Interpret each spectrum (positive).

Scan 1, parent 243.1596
95.086/13[C7H11+]  105.070/17[C8H9+]  107.086/8[C8H11+]  119.086/40[C9H11+]  121.101/28[C9H13+]  151.076/10  160.076/11  161.133/100[C12H17+]  165.091/11[C10H13O2+]  179.143/44[C12H19O+]  183.091/63  202.087/11  207.138/18[C13H19O2+]  225.149/48[C13H21O3+]
Annotation?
C13H23O4+; most likely C13H22O4 as [M+H]+. No structure assigned. Confidence 0.92. RT = 288 s

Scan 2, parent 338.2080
83.086/2  101.060/1  115.075/2  124.076/2  126.092/5[C7H12NO+]  163.087/17[C9H11N2O+]  164.071/2  181.098/1  195.113/100[C10H15N2O2+]  246.162/2  306.098/1  306.168/1  320.153/1  320.197/17[C17H26N3O3+]
What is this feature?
C17H28N3O4+; most likely C17H27N3O4 as [M+H]+. No structure assigned. Confidence 0.74. RT = 290 s

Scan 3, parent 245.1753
83.086/8[C6H11+]  93.070/11[C7H9+]  95.086/8[C7H11+]  107.086/39[C8H11+]  109.101/13[C8H13+]  121.101/18[C9H13+]  135.117/8[C10H15+]  139.076/10  153.091/17  163.148/100[C12H19+]  191.143/26[C13H19O+]  209.154/64[C13H21O2+]  227.165/28[C13H23O3+]  245.175/11[C13H25O4+ (precursor)]
Identity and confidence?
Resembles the [M+H]+ spectrum of 3-hydroxylauric acid (CCCCCCCCCC(O)CC(=O)O, m/z 217.1798); the precursor differs by +CO. Formula C13H24O4, [M+H]+. The link is tentative. RT = 291 s

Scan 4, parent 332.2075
77.006/12  83.086/21[C6H11+]  85.029/63[C4H5O2+]  94.032/10  99.044/28[C5H7O2+]  111.081/22[C7H11O+]  139.076/16[C8H11O2+]  157.086/38[C8H13O3+]  175.097/77[C8H15O4+]  189.113/10[C9H17O4+]  245.109/10  259.118/28[C12H19O6+]  288.151/18  332.210/100[C16H30NO6+ (precursor)]
Best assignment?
acylcarnitine; CAR 9:1;O2; C16H29NO6; [M+H]+. RT = 292 s

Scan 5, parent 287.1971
81.070/2[C6H9+]  86.097/2[C5H12N+]  125.096/2[C8H13O+]  133.101/2  175.112/2[C12H15O+]  182.154/4[C11H20NO+]  193.122/8[C12H17O2+]  210.149/5[C12H20NO2+]  214.181/3[C12H24NO2+]  219.150/11[C13H19N2O+]  242.176/3[C13H24NO3+]  251.176/8[C14H23N2O2+]  269.187/23[C14H25N2O3+]  287.197/100[C14H27N2O4+ (precursor)]
What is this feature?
Tentative composition C14H27N2O4+. Confidence 0.82. RT = 299 s

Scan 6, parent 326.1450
87.044/6[C4H7O2+]  99.044/8[C5H7O2+]  101.060/9[C5H9O2+]  103.039/13[C4H7O3+]  115.076/13[C6H11O2+]  117.055/26[C5H9O3+]  117.091/4  129.055/100[C6H9O3+]  131.071/5[C6H11O3+]  219.087/25[C9H15O6+]  291.123/5  294.099/4  294.135/5  308.153/4
Annotation?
C12H24NO9+; most likely C12H20O9 as [M+NH4]+. No structure assigned. Confidence 0.97. RT = 300 s.
Candidates for C12H20O9 [M+NH4]+, with the chance of each: methyl 2-[2,3-bis(2-methoxy-2-oxoethoxy)propoxy]acetate, COC(=O)COCC(COCC(=O)OC)OCC(=O)OC (0.31); 2,3-bis(acetyloxymethoxy)propoxymethyl acetate, CC(=O)OCOCC(COCOC(C)=O)OCOC(C)=O (0.06); 2,3-bis(2-hydroxypropanoyloxy)propyl 2-hydroxypropanoate, CC(O)C(=O)OCC(COC(=O)C(C)O)OC(=O)C(C)O (0.04); none of these (0.59)

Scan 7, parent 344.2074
81.070/10[C6H9+]  85.029/100[C4H5O2+]  93.070/7[C7H9+]  99.044/47[C5H7O2+]  123.081/14[C8H11O+]  123.117/51[C9H15+]  144.102/6[C7H14NO2+]  151.076/22[C9H11O2+]  151.112/9[C10H15O+]  169.122/7[C10H17O2+]  253.144/49[C14H21O4+]  291.124/6  309.135/9  344.209/21[C17H30NO6+ (precursor)]
What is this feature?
Lipid: CAR 10:2;O2 (C17H29NO6, [M+H]+). RT = 301 s

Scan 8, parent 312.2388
87.044/3  89.060/6[C4H9O2+]  103.076/100[C5H11O2+]  117.055/19[C5H9O3+]  117.091/3  124.076/7  134.097/4  135.100/5  161.118/14[C8H17O3+]  182.081/3  192.102/3  193.106/5  254.159/3  295.212/7[C14H31O6+]
Best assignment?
C14H34NO6+; most likely C14H30O6 as [M+NH4]+. No structure assigned. Confidence 0.97. RT = 310 s

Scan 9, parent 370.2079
87.044/6[C4H7O2+]  89.060/3  101.060/2  103.039/3  103.076/3  115.076/3  117.055/100[C5H9O3+]  117.091/4  131.071/82[C6H11O3+]  133.086/3  145.086/3  161.081/13[C7H13O4+]  175.097/5[C8H15O4+]  370.204/6[C15H32NO9+ (precursor)]
What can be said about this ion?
C15H32NO9+; most likely C15H28O9 as [M+NH4]+. No structure assigned. Likely class: Carboxylic acids and derivatives. Confidence 0.98. RT = 323 s.
Candidates for C15H28O9 [M+NH4]+, with the chance of each: COC(=O)CCOCCOCCOCCOCCOCCC(=O)O (0.17); CCOC(=O)COCCOCCOCCOCCOCC(=O)OC (in silico) (0.15); COC(=O)CCOCCOCCOCCOCCOCC(=O)OC (0.08); none of these (0.60)

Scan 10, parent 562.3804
87.044/15[C4H7O2+]  89.060/100[C4H9O2+]  101.060/6[C5H9O2+]  103.076/9[C5H11O2+]  107.071/3  117.055/8[C5H9O3+]  117.091/11[C6H13O2+]  131.071/6[C6H11O3+]  133.086/72  147.102/8[C7H15O3+]  175.097/6[C8H15O4+]  177.113/17[C8H17O4+]  191.128/5[C9H19O4+]  371.229/6[C16H35O9+]
What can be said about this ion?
C25H56NO12+; most likely C25H52O12 as [M+NH4]+. No structure assigned. Likely class: Organooxygen compounds. Confidence 0.96. RT = 323 s.
Candidates for C25H52O12 [M+NH4]+, with the chance of each: CC(C)OCCOCCOCCOCCOCCOCCOCCOCCOCCOCCOCCO (0.06); CCOCCOCCOCCOCCOCCOCCOCCOCCOCCOCCOCCOC (0.05); CC(COCCOCCOCCOCCOCCO)OCC(C)OCC(C)OCCOCCOCCO (in silico) (0.04); none of these (0.85)

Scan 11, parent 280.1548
87.044/14[C4H7O2+]  100.076/16[C5H10NO+]  115.076/20[C6H11O2+]  116.071/8[C5H10NO2+]  117.055/19[C5H9O3+]  120.081/8[C8H10N+]  121.065/96[C8H9O+]  130.050/13[C5H8NO3+]  138.091/9[C8H12NO+]  191.071/42[C11H11O3+]  220.134/55[C13H18NO2+]  248.129/100[C14H18NO3+]  262.145/8  280.155/24[C15H22NO4+ (precursor)]
What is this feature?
Composition C15H22NO4+; not identified further. Confidence 1.00. RT = 327 s

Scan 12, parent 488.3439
87.044/6[C4H7O2+]  89.060/51[C4H9O2+]  101.060/8[C5H9O2+]  103.076/16[C5H11O2+]  113.060/5[C6H9O2+]  117.055/100[C5H9O3+]  131.071/6[C6H11O3+]  133.086/32  145.086/4[C7H13O3+]  147.102/15[C7H15O3+]  161.081/10[C7H13O4+]  177.112/5[C8H17O4+]  191.128/5[C9H19O4+]  331.129/5
Best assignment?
C22H50NO10+; most likely C22H46O10 as [M+NH4]+. No structure assigned. Likely class: Organooxygen compounds. Confidence 0.96. RT = 331 s.
Candidates for C22H46O10 [M+NH4]+, with the chance of each: COCCOCCOCCOCCOCCOCCOCCOCCOCCOC(C)C (0.09); CCCOCCOCCOCCOCCOCCOCCOCCOCCOCCOC (0.08); none of these (0.83)

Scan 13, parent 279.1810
87.044/100[C4H7O2+]  101.060/6[C5H9O2+]  105.055/8[C4H9O3+]  113.060/9[C6H9O2+]  117.055/6[C5H9O3+]  117.091/17[C6H13O2+]  131.071/19[C6H11O3+]  145.086/60[C7H13O3+]  159.117/5[C12H15+]  163.097/6[C7H15O4+]  187.112/5  233.118/6  261.113/7  261.150/5
Best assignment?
C13H27O6+; most likely C13H26O6 as [M+H]+. No structure assigned. Confidence 0.90. RT = 341 s

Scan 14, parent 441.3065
75.044/77[C3H7O2+]  84.081/8  87.044/9[C4H7O2+]  97.065/28[C6H9O+]  99.081/35[C6H11O+]  113.060/34[C6H9O2+]  115.076/91[C6H11O2+]  117.055/40[C5H9O3+]  117.091/48[C6H13O2+]  131.070/14[C6H11O3+]  133.086/100  173.118/55[C9H17O3+]  191.128/39[C9H19O4+]  249.170/16[C12H25O5+]
Best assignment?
C21H45O9+; most likely C21H44O9 as [M+H]+. No structure assigned. Likely class: Organooxygen compounds. Confidence 0.95. RT = 343 s

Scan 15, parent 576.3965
87.044/2  89.060/14[C4H9O2+]  101.060/2  103.076/3  117.055/100[C5H9O3+]  117.091/1  131.071/2  133.086/9  147.102/3  161.081/11[C7H13O4+]  177.112/2  191.128/1  249.134/1
Identity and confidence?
C26H58NO12+; most likely C26H54O12 as [M+NH4]+. No structure assigned. Likely class: Organooxygen compounds. Confidence 0.92. RT = 347 s.
Candidates for C26H54O12 [M+NH4]+, with the chance of each: COCCOCCOCCOCCOCCOCCOCCOCCOCCOCCOCCOC(C)C (0.16); CCCCOCCOCCOCCOCCOCCOCCOCCOCCOCCOCCOCCO (0.08); none of these (0.76)

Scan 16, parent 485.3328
81.070/21[C6H9+]  83.049/100[C5H7O+]  85.065/10[C5H9O+]  87.044/26[C4H7O2+]  89.060/17[C4H9O2+]  99.044/11[C5H7O2+]  101.060/15[C5H9O2+]  109.065/10[C7H9O+]  117.055/8[C5H9O3+]  117.091/11[C6H13O2+]  127.076/53[C7H11O2+]  129.091/17[C7H13O2+]  141.091/26[C8H13O2+]  159.102/10[C8H15O3+]
Best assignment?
C23H49O10+; most likely C23H48O10 as [M+H]+. No structure assigned. Likely class: Organooxygen compounds. Confidence 0.92. RT = 363 s

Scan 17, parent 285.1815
83.061/12[C4H7N2+]  84.045/30[C4H6NO+]  91.054/18[C7H7+]  97.101/10[C7H13+]  116.071/5[C5H10NO2+]  125.096/18[C8H13O+]  142.050/5[C6H8NO3+]  142.123/10[C8H16NO+]  143.082/32[C6H11N2O2+]  144.066/100[C6H10NO3+]  161.092/10[C6H13N2O3+]  207.102/4  268.155/3  285.181/4[C14H25N2O4+ (precursor)]
Identity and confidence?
C14H25N2O4+; most likely C14H24N2O4 as [M+H]+. No structure assigned. Likely class: Carboxylic acids and derivatives. Confidence 0.80. RT = 366 s.
Candidates, with the chance of each: CCCCCC=CC(=O)NC(CCC(N)=O)C(=O)OC as [M+H]+ (in silico) (0.15); CCCCCC(O)CC(=O)NC(CCC(N)=O)C(=O)OC as [M+H-H2O]+ (in silico) (0.05); none of these (0.80)

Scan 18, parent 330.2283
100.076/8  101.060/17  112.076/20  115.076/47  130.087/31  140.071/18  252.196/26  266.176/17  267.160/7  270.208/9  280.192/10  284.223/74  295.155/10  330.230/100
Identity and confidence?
Unassigned. RT = 368 s

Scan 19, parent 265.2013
83.086/17[C6H11+]  87.044/8[C4H7O2+]  89.060/100[C4H9O2+]  101.096/56[C6H13O+]  103.075/10[C5H11O2+]  107.070/3[C4H11O3+]  117.091/7[C6H13O2+]  133.086/12  142.123/4  145.123/17[C8H17O2+]  189.149/12  219.138/3  247.134/4  265.202/8[C13H29O5+ (precursor)]
Identity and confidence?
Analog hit: Tetraethyleneglycol monobutyl ether | CCCCOCCOCCOCCOCCO | [M+H]+ | delta +14.0157 | +CH2. That gives C13H28O5 ([M+H]+). The formula is firmer than the structure. RT = 372 s

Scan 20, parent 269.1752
107.086/13[C8H11+]  131.086/15[C10H11+]  135.081/28[C9H11O+]  145.101/13[C11H13+]  153.091/14  163.076/13  173.133/28[C13H17+]  177.091/17  191.107/16[C12H15O2+]  191.143/33[C13H19O+]  201.128/17[C14H17O+]  219.138/100[C14H19O2+]  237.149/66[C14H21O3+]  251.165/15[C15H23O3+]
Identity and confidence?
Level 3: related to the [M+H]+ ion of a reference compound, CC(C(=O)O)=C1CCC2(C)CCC(=O)C(C)C2C1=O, with +H4 (+4.0313 Da). Formula C15H24O4, [M+H]+. The link is tentative. RT = 380 s

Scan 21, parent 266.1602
85.065/2  87.044/14[C4H7O2+]  115.076/16[C6H11O2+]  117.055/3  145.086/100[C7H13O3+]  163.097/1  189.095/3  192.101/1  217.090/5  234.113/2  235.100/7  248.097/2  248.166/2  249.135/5[C11H21O6+]
Identity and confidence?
C11H24NO6+; most likely C11H20O6 as [M+NH4]+. No structure assigned. Confidence 0.99. RT = 382 s

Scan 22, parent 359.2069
81.070/7[C6H9+]  89.060/50[C4H9O2+]  91.054/9[C7H7+]  93.070/23[C7H9+]  95.049/7[C6H7O+]  119.086/7[C9H11+]  121.065/100[C8H9O+]  133.086/21  147.081/8[C10H11O+]  160.974/28  165.091/34[C10H13O2+]  238.217/12  256.228/26  359.205/98[C18H31O7+ (precursor)]
Which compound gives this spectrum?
C18H31O7+; most likely C18H30O7 as [M+H]+. No structure assigned. Confidence 0.95. RT = 395 s.
Candidates for C18H30O7 [M+H]+, with the chance of each: OCCOCCOCCOCCOCCOCCOc1ccccc1 (0.44); O=C1CCC2C1CC1OCCOCCOCCOCCOCCOC12 (0.03); none of these (0.53)

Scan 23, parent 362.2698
95.086/14[C7H11+]  109.101/18[C8H13+]  115.076/36[C6H11O2+]  163.148/28[C12H19+]  165.091/14[C10H13O2+]  171.117/14[C13H15+]  253.196/23[C19H25+]  281.227/48[C21H29+]  299.238/100[C21H31O+]  316.264/48[C21H34NO+]  327.232/45[C22H31O2+]  344.223/14  344.261/68  362.274/48
Identity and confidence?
Composition C22H36NO3+; not identified further. Confidence 0.99. RT = 399 s

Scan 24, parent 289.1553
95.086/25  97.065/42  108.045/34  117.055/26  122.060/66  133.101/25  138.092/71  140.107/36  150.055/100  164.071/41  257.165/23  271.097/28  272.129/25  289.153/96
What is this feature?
Unknown. RT = 403 s

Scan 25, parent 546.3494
87.044/24[C4H7O2+]  89.060/41[C4H9O2+]  97.065/4  103.039/14  117.091/2  131.071/4[C6H11O3+]  133.086/28  159.102/100[C8H15O3+]  175.097/2[C8H15O4+]  177.113/8[C8H17O4+]  203.128/3[C10H19O4+]  235.118/2  291.181/2  529.322/4[C24H49O12+]
Best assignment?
Level 3: related to the [M+NH4]+ ion of undecaethylene glycol, OCCOCCOCCOCCOCCOCCOCCOCCOCCOCCOCCO, with +C2H2 (+26.0157 Da). Ion C24H52NO12+, neutral C24H48O12. The link is tentative. RT = 404 s

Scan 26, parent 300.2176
85.029/12[C4H5O2+]  99.044/100[C5H7O2+]  139.112/2  158.118/1  241.144/9[C13H21O4+]  265.144/1  300.218/30[C16H30NO4+ (precursor)]
Annotation?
Composition C16H30NO4+; not identified further. Likely class: Fatty Acyls. Confidence 1.00. RT = 405 s

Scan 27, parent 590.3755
87.044/26[C4H7O2+]  89.060/44[C4H9O2+]  97.065/4  103.039/16[C4H7O3+]  117.055/5[C5H9O3+]  117.091/3  131.070/3  133.086/30  159.102/100[C8H15O3+]  163.097/2  177.113/8[C8H17O4+]  203.127/2  235.118/2  573.348/3
Identity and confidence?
C26H56NO13+; most likely C26H52O13 as [M+NH4]+. No structure assigned. Likely class: Carboxylic acids and derivatives. Confidence 0.99. RT = 410 s.
Candidates for C26H52O13 [M+NH4]+, with the chance of each: CCCCOC(=O)COCCOCCOCCOCCOCCOCCOCCOCCOCCOCCO (in silico) (0.14); none of these (0.86)

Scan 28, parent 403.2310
213.110/100[C9H18NaO4+]  403.232/74[C18H36NaO8+ (precursor)]
Which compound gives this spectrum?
Composition C18H36NaO8+; not identified further. This ion alone may not settle the call. Confidence 0.97. RT = 412 s

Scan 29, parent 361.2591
81.070/51[C6H9+]  93.070/34[C7H9+]  95.086/46[C7H11+]  107.086/48[C8H11+]  109.102/34[C8H13+]  119.086/31[C9H11+]  121.101/44[C9H13+]  125.096/100[C8H13O+]  133.101/32  147.117/39[C11H15+]  149.096/33[C10H13O+]  275.201/90[C18H27O2+]  293.211/36[C18H29O3+]  307.227/58[C19H31O3+]
What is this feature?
C19H37O6+; most likely C19H36O6 as [M+H]+. No structure assigned. Likely class: Fatty Acyls. Confidence 0.98. RT = 413 s

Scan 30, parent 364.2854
107.086/12[C8H11+]  109.101/12[C8H13+]  135.117/12[C10H15+]  145.101/13[C11H13+]  147.117/15[C11H15+]  159.117/11[C12H15+]  161.133/14[C12H17+]  173.133/13[C13H17+]  255.211/100[C19H27+]  283.242/20[C21H31+]  311.238/18[C22H31O+]  329.248/75[C22H33O2+]  346.275/93[C22H36NO2+]  364.286/51[C22H38NO3+ (precursor)]
Which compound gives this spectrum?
Composition C22H38NO3+; not identified further. Confidence 1.00. RT = 437 s

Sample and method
Source given for the study: environmental samples
Acquired on: Q Exactive
Preparation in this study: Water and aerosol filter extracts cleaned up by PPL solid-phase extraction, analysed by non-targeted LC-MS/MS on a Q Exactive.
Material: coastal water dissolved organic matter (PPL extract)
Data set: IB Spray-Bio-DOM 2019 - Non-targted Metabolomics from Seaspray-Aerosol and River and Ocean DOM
